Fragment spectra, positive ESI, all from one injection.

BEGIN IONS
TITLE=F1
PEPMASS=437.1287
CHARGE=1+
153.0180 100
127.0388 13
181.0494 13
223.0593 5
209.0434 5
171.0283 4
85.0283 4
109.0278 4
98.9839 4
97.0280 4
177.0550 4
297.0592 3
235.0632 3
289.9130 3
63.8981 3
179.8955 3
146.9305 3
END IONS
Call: Unknown. It comes off at 2.1 min.

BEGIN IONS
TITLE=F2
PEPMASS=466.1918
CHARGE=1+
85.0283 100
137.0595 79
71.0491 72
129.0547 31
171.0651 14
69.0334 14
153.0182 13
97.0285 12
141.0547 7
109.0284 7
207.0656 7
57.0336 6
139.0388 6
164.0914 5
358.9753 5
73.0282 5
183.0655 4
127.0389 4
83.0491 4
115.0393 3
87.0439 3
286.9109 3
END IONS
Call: Ion C19H32NO12+, likely [M+NH4]+ of C19H28O12; structure open. Likely class: Organooxygen compounds. It comes off at 2.1 min.
Ranked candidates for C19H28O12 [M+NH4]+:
- COc1cc(O)ccc1OC1OC(COC2OC(C)C(O)C(O)C2O)C(O)C(O)C1O (7%)
- COc1cc(OC2OC(COC3OC(C)C(O)C(O)C3O)C(O)C(O)C2O)ccc1O (4%)
- other (89%)
Peak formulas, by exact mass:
- 57.0336 = C3H5O+
- 69.0334 = C4H5O+
- 71.0491 = C4H7O+
- 73.0282 = C3H5O2+
- 85.0283 = C4H5O2+
- 97.0285 = C5H5O2+
- 109.0284 = C6H5O2+
- 127.0389 = C6H7O3+
- 129.0547 = C6H9O3+
- 137.0595 = C8H9O2+
- 139.0388 = C7H7O3+
- 141.0547 = C7H9O3+
- 153.0182 = C7H5O4+
- 164.0914 = C6H14NO4+
- 171.0651 = C8H11O4+
- 183.0655 = C9H11O4+
- 207.0656 = C11H11O4+

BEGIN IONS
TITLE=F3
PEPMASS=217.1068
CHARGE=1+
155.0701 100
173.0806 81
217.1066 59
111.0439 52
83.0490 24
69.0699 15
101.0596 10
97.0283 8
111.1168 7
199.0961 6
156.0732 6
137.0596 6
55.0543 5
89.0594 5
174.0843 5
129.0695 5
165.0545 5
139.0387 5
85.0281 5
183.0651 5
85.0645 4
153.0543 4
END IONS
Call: The ion is C10H17O5+. It comes off at 2.1 min.
Peak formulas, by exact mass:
- 55.0543 = C4H7+ loss of C6H10O5
- 69.0699 = C5H9+ loss of C5H8O5
- 83.0490 = C5H7O+ loss of C5H10O4
- 85.0281 = C4H5O2+ loss of C6H12O3
- 85.0645 = C5H9O+ loss of C5H8O4
- 89.0594 = C4H9O2+ loss of C6H8O3
- 97.0283 = C5H5O2+ loss of C5H12O3
- 101.0596 = C5H9O2+ loss of C5H8O3
- 111.0439 = C6H7O2+ loss of C4H10O3
- 111.1168 = C8H15+ loss of C2H2O5
- 137.0596 = C8H9O2+ loss of C2H8O3
- 139.0387 = C7H7O3+ loss of C3H10O2
- 155.0701 = C8H11O3+ loss of C2H6O2
- 165.0545 = C9H9O3+ loss of CH8O2
- 173.0806 = C8H13O4+ loss of C2H4O
- 183.0651 = C9H11O4+ loss of CH6O
- 199.0961 = C10H15O4+ loss of H2O
- 217.1066 = precursor

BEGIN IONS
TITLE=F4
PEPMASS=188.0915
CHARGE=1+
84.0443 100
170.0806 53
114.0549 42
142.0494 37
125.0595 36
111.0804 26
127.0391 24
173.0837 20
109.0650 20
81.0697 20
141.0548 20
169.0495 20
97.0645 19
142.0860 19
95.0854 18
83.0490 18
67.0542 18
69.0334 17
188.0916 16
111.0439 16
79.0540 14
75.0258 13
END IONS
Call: Ion C8H14NO4+, likely [M+H]+ of C8H13NO4; structure open. It comes off at 2.1 min.
Peak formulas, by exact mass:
- 67.0542 = C5H7+ loss of C3H7NO4
- 69.0334 = C4H5O+ loss of C4H9NO3
- 79.0540 = C6H7+ loss of C2H7NO4
- 81.0697 = C6H9+ loss of C2H5NO4
- 83.0490 = C5H7O+ loss of C3H7NO3
- 84.0443 = C4H6NO+ loss of C4H8O3
- 95.0854 = C7H11+ loss of CH3NO4
- 97.0645 = C6H9O+ loss of C2H5NO3
- 109.0650 = C7H9O+ loss of CH5NO3
- 111.0439 = C6H7O2+ loss of C2H7NO2
- 111.0804 = C7H11O+ loss of CH3NO3
- 114.0549 = C5H8NO2+ loss of C3H6O2
- 125.0595 = C7H9O2+ loss of CH5NO2
- 127.0391 = C6H7O3+ loss of C2H7NO
- 141.0548 = C7H9O3+ loss of CH5NO
- 142.0494 = C6H8NO3+ loss of C2H6O
- 142.0860 = C7H12NO2+ loss of CH2O2
- 170.0806 = C8H12NO3+ loss of H2O
- 188.0916 = precursor

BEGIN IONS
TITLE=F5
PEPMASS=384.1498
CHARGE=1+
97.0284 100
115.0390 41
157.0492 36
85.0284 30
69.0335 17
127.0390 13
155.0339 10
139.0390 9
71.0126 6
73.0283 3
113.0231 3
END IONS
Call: Ion C14H26NO11+, likely [M+NH4]+ of C14H22O11; structure open. Likely class: Organooxygen compounds. It comes off at 2.2 min.
Peak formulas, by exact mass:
- 69.0335 = C4H5O+
- 71.0126 = C3H3O2+
- 85.0284 = C4H5O2+
- 97.0284 = C5H5O2+
- 115.0390 = C5H7O3+
- 127.0390 = C6H7O3+
- 139.0390 = C7H7O3+
- 155.0339 = C7H7O4+
- 157.0492 = C7H9O4+

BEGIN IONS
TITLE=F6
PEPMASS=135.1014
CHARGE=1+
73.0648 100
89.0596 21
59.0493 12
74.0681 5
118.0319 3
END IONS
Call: The ion is C6H15O3+. It comes off at 2.2 min.
Peak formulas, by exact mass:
- 59.0493 = C3H7O+ loss of C3H8O2
- 73.0648 = C4H9O+ loss of C2H6O2
- 89.0596 = C4H9O2+ loss of C2H6O

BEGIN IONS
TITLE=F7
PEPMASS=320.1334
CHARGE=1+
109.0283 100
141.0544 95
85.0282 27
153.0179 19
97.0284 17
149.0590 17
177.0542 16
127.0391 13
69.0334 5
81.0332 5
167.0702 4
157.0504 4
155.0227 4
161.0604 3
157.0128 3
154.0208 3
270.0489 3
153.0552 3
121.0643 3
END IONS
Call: Ion C13H22NO8+, likely [M+NH4]+ of C13H18O8; structure open. Likely class: Organooxygen compounds. It comes off at 2.2 min.
Ranked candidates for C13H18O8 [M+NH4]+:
- Methoxybenzenediol + O-Hex, COc1cc(O)ccc1OC1OC(CO)C(O)C(O)C1O (26%)
- COc1cc(O)cc(OC2OC(CO)C(O)C(O)C2O)c1 (13%)
- Tachioside, COc1cc(OC2OC(CO)C(O)C(O)C2O)ccc1O (12%)
- COc1ccc(O)c(OC2OC(CO)C(O)C(O)C2O)c1 (7%)
- COc1c(O)cccc1OC1OC(CO)C(O)C(O)C1O (6%)
- other (36%)
Peak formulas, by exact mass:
- 69.0334 = C4H5O+
- 81.0332 = C5H5O+
- 85.0282 = C4H5O2+
- 97.0284 = C5H5O2+
- 109.0283 = C6H5O2+
- 127.0391 = C6H7O3+ loss of C7H15NO5
- 141.0544 = C7H9O3+ loss of C6H13NO5
- 149.0590 = C9H9O2+ loss of C4H13NO6
- 153.0179 = C7H5O4+ loss of C6H17NO4
- 167.0702 = C9H11O3+ loss of C4H11NO5
- 177.0542 = C10H9O3+ loss of C3H13NO5

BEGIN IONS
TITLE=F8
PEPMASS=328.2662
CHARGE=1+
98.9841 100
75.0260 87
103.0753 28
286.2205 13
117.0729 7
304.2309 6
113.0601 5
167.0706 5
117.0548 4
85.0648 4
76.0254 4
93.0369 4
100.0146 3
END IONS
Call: No annotation. It comes off at 2.2 min.

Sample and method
The study covers: Bacteria, Fungi
Acquired on: Q Exactive Plus
Method: reverse phase LC-MS/MS, Q Exactive Plus
Material: wood shavings extract
Title: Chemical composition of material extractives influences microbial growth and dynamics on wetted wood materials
